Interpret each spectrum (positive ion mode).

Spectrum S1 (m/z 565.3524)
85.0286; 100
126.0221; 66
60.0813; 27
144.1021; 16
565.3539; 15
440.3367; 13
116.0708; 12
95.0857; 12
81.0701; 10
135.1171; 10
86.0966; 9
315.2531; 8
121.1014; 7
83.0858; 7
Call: Likely formula C27H52N2O8S ([M+H]+, ion C27H53N2O8S+). Class: Fatty Acyls. It comes off at 237 s.
Peaks:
- 565.3539: precursor
- 440.3367: C25H46NO5+
- 315.2531: C18H35O4+
- 144.1021: C7H14NO2+
- 135.1171: C10H15+
- 126.0221: C2H8NO3S+
- 121.1014: C9H13+
- 116.0708: C5H10NO2+
- 95.0857: C7H11+
- 86.0966: C5H12N+
- 85.0286: C4H5O2+
- 83.0858: C6H11+
- 81.0701: C6H9+
- 60.0813: C3H10N+
Candidates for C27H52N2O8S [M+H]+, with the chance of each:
- C[N+](C)(C)CC(CC(=O)[O-])OC(=O)CCCCCCCCCCCCCCCCC(=O)NCCS(=O)(=O)O (in silico) 22%
- other 78%

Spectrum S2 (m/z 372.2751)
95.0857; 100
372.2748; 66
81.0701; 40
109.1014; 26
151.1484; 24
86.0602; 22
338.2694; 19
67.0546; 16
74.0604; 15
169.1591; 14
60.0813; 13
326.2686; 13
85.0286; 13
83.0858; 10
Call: Likely formula C20H37NO5 ([M+H]+, ion C20H38NO5+). It comes off at 238 s.
Peaks:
- 372.2748: precursor
- 326.2686: C19H36NO3+ loss of CH2O2
- 169.1591: C11H21O+
- 151.1484: C11H19+
- 109.1014: C8H13+
- 95.0857: C7H11+
- 86.0602: C4H8NO+
- 85.0286: C4H5O2+
- 83.0858: C6H11+
- 81.0701: C6H9+
- 74.0604: C3H8NO+
- 67.0546: C5H7+
- 60.0813: C3H10N+

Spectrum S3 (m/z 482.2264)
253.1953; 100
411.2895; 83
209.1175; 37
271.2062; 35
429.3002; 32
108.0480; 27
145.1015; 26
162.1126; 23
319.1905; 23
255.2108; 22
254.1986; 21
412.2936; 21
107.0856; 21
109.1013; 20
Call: Likely formula C24H33N3O6 ([M+Na]+, ion C24H33N3NaO6+). Class: Carboxylic acids and derivatives. Another ion of the same compound would help confirm this. It comes off at 240 s.
Peaks:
- 319.1905: C19H27O4+
- 271.2062: C19H27O+
- 255.2108: C19H27+
- 253.1953: C19H25+
- 209.1175: C12H17O3+
- 162.1126: C7H16NO3+
- 145.1015: C11H13+
- 109.1013: C8H13+
- 107.0856: C8H11+

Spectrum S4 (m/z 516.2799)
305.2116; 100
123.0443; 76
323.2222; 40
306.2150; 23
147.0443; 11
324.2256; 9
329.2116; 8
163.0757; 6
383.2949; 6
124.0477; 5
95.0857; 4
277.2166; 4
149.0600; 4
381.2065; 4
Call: Likely formula C25H38O10 ([M+NH4]+, ion C25H42NO10+). It comes off at 244 s.
Peaks:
- 323.2222: C19H31O4+
- 305.2116: C19H29O3+
- 163.0757: C10H11O2+
- 147.0443: C9H7O2+
- 123.0443: C7H7O2+

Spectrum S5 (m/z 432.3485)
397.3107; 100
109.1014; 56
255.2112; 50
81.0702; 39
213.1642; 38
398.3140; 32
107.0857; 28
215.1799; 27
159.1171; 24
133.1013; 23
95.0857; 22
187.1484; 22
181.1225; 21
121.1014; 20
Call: The ion is C27H46NO3+. Class: Steroids and steroid derivatives. It comes off at 249 s.
Peaks:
- 397.3107: C27H41O2+ loss of H2O + NH3
- 255.2112: C19H27+
- 215.1799: C16H23+
- 213.1642: C16H21+
- 187.1484: C14H19+
- 181.1225: C11H17O2+
- 159.1171: C12H15+
- 133.1013: C10H13+
- 121.1014: C9H13+
- 109.1014: C8H13+
- 107.0857: C8H11+
- 95.0857: C7H11+
- 81.0702: C6H9+

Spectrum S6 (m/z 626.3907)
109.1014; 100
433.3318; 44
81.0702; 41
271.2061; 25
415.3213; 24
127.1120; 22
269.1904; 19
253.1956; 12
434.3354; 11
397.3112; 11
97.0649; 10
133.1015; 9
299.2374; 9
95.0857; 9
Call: Likely formula C33H52O10 ([M+NH4]+, ion C33H56NO10+). Class: Steroids and steroid derivatives. It comes off at 249 s.
Peaks:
- 433.3318: C27H45O4+
- 415.3213: C27H43O3+
- 397.3112: C27H41O2+
- 299.2374: C21H31O+
- 271.2061: C19H27O+
- 269.1904: C19H25O+
- 253.1956: C19H25+
- 133.1015: C10H13+
- 127.1120: C8H15O+
- 109.1014: C8H13+
- 97.0649: C6H9O+
- 95.0857: C7H11+
- 81.0702: C6H9+

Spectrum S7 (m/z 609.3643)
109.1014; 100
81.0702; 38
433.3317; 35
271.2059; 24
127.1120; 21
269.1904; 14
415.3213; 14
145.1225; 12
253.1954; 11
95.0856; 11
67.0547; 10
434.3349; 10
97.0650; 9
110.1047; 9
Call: The ion is C33H53O10+. It comes off at 250 s.
Peaks:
- 433.3317: C27H45O4+
- 415.3213: C27H43O3+
- 271.2059: C19H27O+
- 269.1904: C19H25O+
- 253.1954: C19H25+
- 145.1225: C8H17O2+
- 127.1120: C8H15O+
- 109.1014: C8H13+
- 97.0650: C6H9O+
- 95.0856: C7H11+
- 81.0702: C6H9+
- 67.0547: C5H7+

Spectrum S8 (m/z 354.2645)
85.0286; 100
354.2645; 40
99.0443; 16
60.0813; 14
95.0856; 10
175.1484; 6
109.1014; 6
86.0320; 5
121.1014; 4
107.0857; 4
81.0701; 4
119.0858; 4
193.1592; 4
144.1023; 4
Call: Level 3: CAR 13:2 | C20H35NO4 | [M+H]+. It comes off at 251 s.
Peaks:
- 354.2645: precursor
- 175.1484: C13H19+
- 121.1014: C9H13+
- 109.1014: C8H13+
- 107.0857: C8H11+
- 99.0443: C5H7O2+
- 95.0856: C7H11+
- 85.0286: C4H5O2+
- 81.0701: C6H9+
- 60.0813: C3H10N+

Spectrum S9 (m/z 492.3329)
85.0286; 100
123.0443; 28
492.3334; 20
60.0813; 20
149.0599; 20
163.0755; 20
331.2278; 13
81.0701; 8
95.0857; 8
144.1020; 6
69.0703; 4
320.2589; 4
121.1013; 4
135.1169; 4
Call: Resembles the [M+H]+ spectrum of CAR 20:4 (m/z 448.3421); the precursor differs by +CO2. Formula C28H45NO6, [M+H]+. The formula is firmer than the structure. It comes off at 252 s.
Peaks:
- 492.3334: precursor
- 163.0755: C10H11O2+
- 149.0599: C9H9O2+
- 144.1020: C7H14NO2+
- 135.1169: C10H15+
- 123.0443: C7H7O2+
- 121.1013: C9H13+
- 95.0857: C7H11+
- 85.0286: C4H5O2+
- 81.0701: C6H9+
- 69.0703: C5H9+
- 60.0813: C3H10N+

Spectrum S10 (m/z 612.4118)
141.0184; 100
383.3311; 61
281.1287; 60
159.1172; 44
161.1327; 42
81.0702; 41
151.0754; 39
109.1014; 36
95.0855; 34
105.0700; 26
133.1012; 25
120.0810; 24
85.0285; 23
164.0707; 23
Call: The ion is C33H58NO9+. Another ion of the same compound would help confirm this. It comes off at 255 s.
Peaks:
- 383.3311: C27H43O+
- 164.0707: C9H10NO2+
- 161.1327: C12H17+
- 159.1172: C12H15+
- 151.0754: C9H11O2+
- 141.0184: C6H5O4+
- 133.1012: C10H13+
- 120.0810: C8H10N+
- 109.1014: C8H13+
- 105.0700: C8H9+
- 95.0855: C7H11+
- 85.0285: C4H5O2+
- 81.0702: C6H9+

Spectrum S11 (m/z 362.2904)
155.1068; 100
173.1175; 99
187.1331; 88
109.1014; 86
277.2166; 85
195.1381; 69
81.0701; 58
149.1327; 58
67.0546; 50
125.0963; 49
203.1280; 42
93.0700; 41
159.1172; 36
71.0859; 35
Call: The ion is C19H40NO5+. It comes off at 255 s.
Peaks:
- 277.2166: C18H29O2+ loss of CH11NO3
- 203.1280: C10H19O4+
- 195.1381: C12H19O2+
- 187.1331: C10H19O3+
- 173.1175: C9H17O3+
- 159.1172: C12H15+
- 155.1068: C9H15O2+
- 149.1327: C11H17+
- 125.0963: C8H13O+
- 109.1014: C8H13+
- 93.0700: C7H9+
- 81.0701: C6H9+
- 71.0859: C5H11+
- 67.0546: C5H7+

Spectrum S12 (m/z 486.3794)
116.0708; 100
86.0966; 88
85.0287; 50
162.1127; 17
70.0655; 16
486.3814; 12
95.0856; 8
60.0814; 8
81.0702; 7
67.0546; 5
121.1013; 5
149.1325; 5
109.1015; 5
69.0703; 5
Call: Fragments are those of a acylcarnitine. Mass fits CAR 20:1;O2, C27H51NO6, as [M+H]+. It comes off at 259 s.
Peaks:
- 486.3814: precursor
- 162.1127: C7H16NO3+
- 149.1325: C11H17+
- 121.1013: C9H13+
- 116.0708: C5H10NO2+
- 109.1015: C8H13+
- 95.0856: C7H11+
- 86.0966: C5H12N+
- 85.0287: C4H5O2+
- 81.0702: C6H9+
- 70.0655: C4H8N+
- 69.0703: C5H9+
- 67.0546: C5H7+
- 60.0814: C3H10N+

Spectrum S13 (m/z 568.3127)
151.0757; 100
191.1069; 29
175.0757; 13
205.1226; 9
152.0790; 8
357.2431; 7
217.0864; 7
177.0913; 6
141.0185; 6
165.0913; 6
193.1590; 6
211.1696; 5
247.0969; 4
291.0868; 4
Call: Likely formula C29H42O10 ([M+NH4]+, ion C29H46NO10+). It comes off at 265 s.
Peaks:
- 357.2431: C23H33O3+
- 291.0868: C15H15O6+
- 247.0969: C14H15O4+
- 217.0864: C13H13O3+
- 211.1696: C13H23O2+
- 205.1226: C13H17O2+
- 193.1590: C13H21O+
- 191.1069: C12H15O2+
- 177.0913: C11H13O2+
- 175.0757: C11H11O2+
- 165.0913: C10H13O2+
- 151.0757: C9H11O2+
- 141.0185: C6H5O4+

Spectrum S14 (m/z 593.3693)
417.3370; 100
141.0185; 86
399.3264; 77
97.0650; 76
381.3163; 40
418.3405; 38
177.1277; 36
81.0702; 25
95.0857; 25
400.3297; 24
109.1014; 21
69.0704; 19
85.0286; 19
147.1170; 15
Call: Likely formula C33H52O9 ([M+H]+, ion C33H53O9+). Class: Steroids and steroid derivatives. It comes off at 267 s.
Peaks:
- 417.3370: C27H45O3+
- 399.3264: C27H43O2+
- 381.3163: C27H41O+
- 177.1277: C12H17O+
- 147.1170: C11H15+
- 141.0185: C6H5O4+
- 109.1014: C8H13+
- 97.0650: C6H9O+
- 95.0857: C7H11+
- 85.0286: C4H5O2+
- 81.0702: C6H9+
- 69.0704: C5H9+

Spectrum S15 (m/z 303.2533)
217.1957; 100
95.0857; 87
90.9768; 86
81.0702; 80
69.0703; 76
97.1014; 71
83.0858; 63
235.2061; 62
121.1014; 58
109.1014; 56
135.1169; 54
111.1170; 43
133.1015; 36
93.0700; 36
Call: Likely formula C17H34O4 ([M+H]+, ion C17H35O4+). Class: Fatty Acyls. It comes off at 267 s.
Peaks:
- 235.2061: C16H27O+ loss of CH8O3
- 217.1957: C16H25+ loss of CH10O4
- 135.1169: C10H15+
- 133.1015: C10H13+
- 121.1014: C9H13+
- 111.1170: C8H15+
- 109.1014: C8H13+
- 97.1014: C7H13+
- 95.0857: C7H11+
- 93.0700: C7H9+
- 83.0858: C6H11+
- 81.0702: C6H9+
- 69.0703: C5H9+
Candidates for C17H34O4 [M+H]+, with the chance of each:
- methyl 10,16-dihydroxyhexadecanoate, COC(=O)CCCCCCCCC(O)CCCCCCO 28%
- methyl 9,16-dihydroxyhexadecanoate, COC(=O)CCCCCCCC(O)CCCCCCCO 14%
- methyl 7,16-dihydroxyhexadecanoate, COC(=O)CCCCCC(O)CCCCCCCCCO 4%
- methyl 8,16-dihydroxyhexadecanoate, COC(=O)CCCCCCC(O)CCCCCCCCO 3%
- other 51%

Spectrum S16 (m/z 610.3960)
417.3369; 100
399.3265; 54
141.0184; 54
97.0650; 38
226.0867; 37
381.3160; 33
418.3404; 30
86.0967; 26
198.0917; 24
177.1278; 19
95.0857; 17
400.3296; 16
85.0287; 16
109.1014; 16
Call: The ion is C33H56NO9+. Class: Steroids and steroid derivatives. It comes off at 269 s.
Peaks:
- 417.3369: C27H45O3+
- 399.3265: C27H43O2+
- 381.3160: C27H41O+
- 226.0867: C14H12NO2+
- 198.0917: C13H12NO+
- 177.1278: C12H17O+
- 141.0184: C6H5O4+
- 109.1014: C8H13+
- 97.0650: C6H9O+
- 95.0857: C7H11+
- 85.0287: C4H5O2+

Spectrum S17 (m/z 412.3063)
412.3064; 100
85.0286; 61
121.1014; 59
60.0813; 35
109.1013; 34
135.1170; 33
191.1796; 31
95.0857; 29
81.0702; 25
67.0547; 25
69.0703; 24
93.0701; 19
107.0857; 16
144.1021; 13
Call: Lipid: CAR 16:2;O (C23H41NO5, [M+H]+). The places of the oxygens and of any double bond are not determined. It comes off at 270 s.
Peaks:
- 412.3064: precursor
- 191.1796: C14H23+
- 144.1021: C7H14NO2+
- 135.1170: C10H15+
- 121.1014: C9H13+
- 109.1013: C8H13+
- 107.0857: C8H11+
- 95.0857: C7H11+
- 93.0701: C7H9+
- 85.0286: C4H5O2+
- 81.0702: C6H9+
- 69.0703: C5H9+
- 67.0547: C5H7+
- 60.0813: C3H10N+

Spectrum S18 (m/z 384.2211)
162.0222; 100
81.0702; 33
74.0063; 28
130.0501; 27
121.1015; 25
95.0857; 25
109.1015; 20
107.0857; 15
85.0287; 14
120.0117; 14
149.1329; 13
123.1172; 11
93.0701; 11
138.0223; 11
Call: The ion is C20H34NO4S+. Class: Prenol lipids. It comes off at 274 s.
Peaks:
- 162.0222: C5H8NO3S+
- 149.1329: C11H17+
- 138.0223: C3H8NO3S+
- 130.0501: C5H8NO3+
- 123.1172: C9H15+
- 121.1015: C9H13+
- 120.0117: C3H6NO2S+
- 109.1015: C8H13+
- 107.0857: C8H11+
- 95.0857: C7H11+
- 93.0701: C7H9+
- 85.0287: C4H5O2+
- 81.0702: C6H9+
- 74.0063: C2H4NS+

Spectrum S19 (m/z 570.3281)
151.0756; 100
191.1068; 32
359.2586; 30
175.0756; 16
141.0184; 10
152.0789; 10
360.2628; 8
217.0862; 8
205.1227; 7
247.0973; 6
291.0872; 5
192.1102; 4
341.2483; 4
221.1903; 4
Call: Likely formula C29H44O10 ([M+NH4]+, ion C29H48NO10+). It comes off at 275 s.
Peaks:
- 359.2586: C23H35O3+
- 341.2483: C23H33O2+
- 291.0872: C15H15O6+
- 247.0973: C14H15O4+
- 217.0862: C13H13O3+
- 205.1227: C13H17O2+
- 191.1068: C12H15O2+
- 175.0756: C11H11O2+
- 151.0756: C9H11O2+
- 141.0184: C6H5O4+

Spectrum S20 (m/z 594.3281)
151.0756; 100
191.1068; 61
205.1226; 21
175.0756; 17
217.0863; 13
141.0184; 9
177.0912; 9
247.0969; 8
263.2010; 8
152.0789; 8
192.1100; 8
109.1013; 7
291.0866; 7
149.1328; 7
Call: Likely formula C31H44O10 ([M+NH4]+, ion C31H48NO10+). It comes off at 278 s.
Peaks:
- 291.0866: C15H15O6+
- 263.2010: C17H27O2+
- 247.0969: C14H15O4+
- 217.0863: C13H13O3+
- 205.1226: C13H17O2+
- 191.1068: C12H15O2+
- 177.0912: C11H13O2+
- 175.0756: C11H11O2+
- 151.0756: C9H11O2+
- 149.1328: C11H17+
- 141.0184: C6H5O4+
- 109.1013: C8H13+

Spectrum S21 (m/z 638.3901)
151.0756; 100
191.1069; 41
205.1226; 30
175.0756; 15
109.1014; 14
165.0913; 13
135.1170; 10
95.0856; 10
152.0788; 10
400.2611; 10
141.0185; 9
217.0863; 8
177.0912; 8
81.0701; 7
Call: Likely formula C34H52O10 ([M+NH4]+, ion C34H56NO10+). Class: Prenol lipids. It comes off at 278 s.
Peaks:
- 217.0863: C13H13O3+
- 205.1226: C13H17O2+
- 191.1069: C12H15O2+
- 177.0912: C11H13O2+
- 175.0756: C11H11O2+
- 165.0913: C10H13O2+
- 151.0756: C9H11O2+
- 141.0185: C6H5O4+
- 135.1170: C10H15+
- 109.1014: C8H13+
- 95.0856: C7H11+
- 81.0701: C6H9+

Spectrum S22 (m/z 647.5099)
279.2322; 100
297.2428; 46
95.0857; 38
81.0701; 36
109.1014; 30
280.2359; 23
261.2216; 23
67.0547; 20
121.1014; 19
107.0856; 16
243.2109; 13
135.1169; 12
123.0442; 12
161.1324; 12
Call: The ion is C36H71O9+. Another ion of the same compound would help confirm this. It comes off at 281 s.
Peaks:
- 297.2428: C18H33O3+
- 279.2322: C18H31O2+
- 261.2216: C18H29O+
- 243.2109: C18H27+
- 161.1324: C12H17+
- 135.1169: C10H15+
- 123.0442: C7H7O2+
- 121.1014: C9H13+
- 109.1014: C8H13+
- 107.0856: C8H11+
- 95.0857: C7H11+
- 81.0701: C6H9+
- 67.0547: C5H7+

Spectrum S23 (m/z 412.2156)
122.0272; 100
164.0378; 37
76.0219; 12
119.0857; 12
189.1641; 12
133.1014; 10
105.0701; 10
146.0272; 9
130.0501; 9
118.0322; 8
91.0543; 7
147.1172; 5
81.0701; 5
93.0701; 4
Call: Likely formula C21H33NO5S ([M+H]+, ion C21H34NO5S+). Class: Carboxylic acids and derivatives. It comes off at 286 s.
Peaks:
- 189.1641: C14H21+
- 164.0378: C5H10NO3S+
- 147.1172: C11H15+
- 146.0272: C5H8NO2S+
- 133.1014: C10H13+
- 130.0501: C5H8NO3+
- 122.0272: C3H8NO2S+
- 119.0857: C9H11+
- 118.0322: C4H8NOS+
- 105.0701: C8H9+
- 91.0543: C7H7+
- 81.0701: C6H9+
- 76.0219: C2H6NS+
Candidates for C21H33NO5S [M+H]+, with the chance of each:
- CCCCCCCC=CC=CC=CC(CC(=O)O)SCC(NC(C)=O)C(=O)O (in silico) 14%
- CCCCCC=CC=CC=CC(CCCC(=O)O)SCC(NC(C)=O)C(=O)O (in silico) 3%
- other 83%

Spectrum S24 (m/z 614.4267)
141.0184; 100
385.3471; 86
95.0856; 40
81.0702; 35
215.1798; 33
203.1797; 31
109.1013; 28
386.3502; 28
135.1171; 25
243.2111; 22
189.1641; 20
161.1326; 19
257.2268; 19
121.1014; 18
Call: Likely formula C33H56O9 ([M+NH4]+, ion C33H60NO9+). Class: Steroids and steroid derivatives. It comes off at 286 s.
Peaks:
- 385.3471: C27H45O+
- 257.2268: C19H29+
- 243.2111: C18H27+
- 215.1798: C16H23+
- 203.1797: C15H23+
- 189.1641: C14H21+
- 161.1326: C12H17+
- 141.0184: C6H5O4+
- 135.1171: C10H15+
- 121.1014: C9H13+
- 109.1013: C8H13+
- 95.0856: C7H11+
- 81.0702: C6H9+

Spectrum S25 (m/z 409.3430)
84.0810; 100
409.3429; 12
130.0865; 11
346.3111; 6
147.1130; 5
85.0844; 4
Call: Likely formula C24H44N2O3 ([M+H]+, ion C24H45N2O3+). Class: Carboxylic acids and derivatives. It comes off at 288 s.
Peaks:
- 409.3429: precursor
- 346.3111: C23H40NO+ loss of CH5NO2
- 147.1130: C6H15N2O2+
- 130.0865: C6H12NO2+
- 84.0810: C5H10N+

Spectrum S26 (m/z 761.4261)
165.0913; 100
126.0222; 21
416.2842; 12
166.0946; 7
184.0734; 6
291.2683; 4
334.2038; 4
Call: No confident match or formula. It comes off at 288 s.

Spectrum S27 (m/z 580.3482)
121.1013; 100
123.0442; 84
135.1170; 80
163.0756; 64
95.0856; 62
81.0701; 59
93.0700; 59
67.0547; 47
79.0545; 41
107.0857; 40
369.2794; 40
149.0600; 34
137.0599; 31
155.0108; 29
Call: Likely formula C31H46O9 ([M+NH4]+, ion C31H50NO9+). It comes off at 289 s.
Peaks:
- 369.2794: C25H37O2+
- 163.0756: C10H11O2+
- 149.0600: C9H9O2+
- 137.0599: C8H9O2+
- 135.1170: C10H15+
- 123.0442: C7H7O2+
- 121.1013: C9H13+
- 107.0857: C8H11+
- 95.0856: C7H11+
- 93.0700: C7H9+
- 81.0701: C6H9+
- 79.0545: C6H7+
- 67.0547: C5H7+

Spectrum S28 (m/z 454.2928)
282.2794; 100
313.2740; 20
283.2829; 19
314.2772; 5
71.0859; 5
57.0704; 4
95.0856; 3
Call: [M+H]+ of C21H44NO7P. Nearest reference: LPE 16:0; the fit is partial. The spectrum gives chain length, not branching or attachment site. It comes off at 296 s.
Peaks:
- 313.2740: C19H37O3+
- 282.2794: C18H36NO+
- 95.0856: C7H11+
- 71.0859: C5H11+

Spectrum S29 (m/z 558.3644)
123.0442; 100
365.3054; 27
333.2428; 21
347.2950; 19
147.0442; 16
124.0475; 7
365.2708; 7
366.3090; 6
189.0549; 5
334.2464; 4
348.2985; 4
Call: Likely formula C29H48O9 ([M+NH4]+, ion C29H52NO9+). It comes off at 300 s.
Peaks:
- 365.3054: C23H41O3+
- 347.2950: C23H39O2+
- 333.2428: C21H33O3+
- 189.0549: C11H9O3+
- 147.0442: C9H7O2+
- 123.0442: C7H7O2+

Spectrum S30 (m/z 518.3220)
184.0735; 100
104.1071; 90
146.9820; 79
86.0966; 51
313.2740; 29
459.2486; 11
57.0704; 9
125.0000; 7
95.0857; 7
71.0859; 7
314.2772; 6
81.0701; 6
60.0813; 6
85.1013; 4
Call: The ion is C24H50NNaO7P+. Class: Glycerophospholipids. It comes off at 301 s.
Peaks:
- 459.2486: C21H41NaO7P+ loss of C3H9N
- 313.2740: C19H37O3+
- 146.9820: C2H5NaO4P+
- 104.1071: C5H14NO+
- 95.0857: C7H11+
- 86.0966: C5H12N+
- 81.0701: C6H9+
- 71.0859: C5H11+
- 60.0813: C3H10N+
- 57.0704: C4H9+

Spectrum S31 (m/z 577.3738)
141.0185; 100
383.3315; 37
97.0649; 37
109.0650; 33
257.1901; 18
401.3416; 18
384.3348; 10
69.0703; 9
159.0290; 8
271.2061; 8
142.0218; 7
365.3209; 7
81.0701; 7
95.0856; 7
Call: Likely formula C33H52O8 ([M+H]+, ion C33H53O8+). Class: Steroids and steroid derivatives. It comes off at 302 s.
Peaks:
- 401.3416: C27H45O2+
- 383.3315: C27H43O+
- 365.3209: C27H41+
- 271.2061: C19H27O+
- 257.1901: C18H25O+
- 159.0290: C6H7O5+
- 141.0185: C6H5O4+
- 109.0650: C7H9O+
- 97.0649: C6H9O+
- 95.0856: C7H11+
- 81.0701: C6H9+
- 69.0703: C5H9+

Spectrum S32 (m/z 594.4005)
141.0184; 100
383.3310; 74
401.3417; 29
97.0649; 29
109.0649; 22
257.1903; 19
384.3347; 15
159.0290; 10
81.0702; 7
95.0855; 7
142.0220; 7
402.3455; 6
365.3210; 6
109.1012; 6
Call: Likely formula C33H52O8 ([M+NH4]+, ion C33H56NO8+). Class: Steroids and steroid derivatives. It comes off at 302 s.
Peaks:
- 401.3417: C27H45O2+
- 383.3310: C27H43O+
- 365.3210: C27H41+
- 257.1903: C18H25O+
- 159.0290: C6H7O5+
- 141.0184: C6H5O4+
- 109.1012: C8H13+
- 109.0649: C7H9O+
- 97.0649: C6H9O+
- 95.0855: C7H11+
- 81.0702: C6H9+

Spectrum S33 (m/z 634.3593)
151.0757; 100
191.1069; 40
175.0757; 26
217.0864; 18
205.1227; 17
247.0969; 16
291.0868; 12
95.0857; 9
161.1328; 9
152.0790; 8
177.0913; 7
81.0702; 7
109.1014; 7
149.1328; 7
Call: Likely formula C34H48O10 ([M+NH4]+, ion C34H52NO10+). It comes off at 307 s.
Peaks:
- 291.0868: C15H15O6+
- 247.0969: C14H15O4+
- 217.0864: C13H13O3+
- 205.1227: C13H17O2+
- 191.1069: C12H15O2+
- 177.0913: C11H13O2+
- 175.0757: C11H11O2+
- 161.1328: C12H17+
- 151.0757: C9H11O2+
- 149.1328: C11H17+
- 109.1014: C8H13+
- 95.0857: C7H11+
- 81.0702: C6H9+

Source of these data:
Organism: Mus musculus
Instrument: Q Exactive
Method: C18 positive mode DDA Q Exactive
Material: feces
Dataset: Maternal Infant Mouse Antibiotics
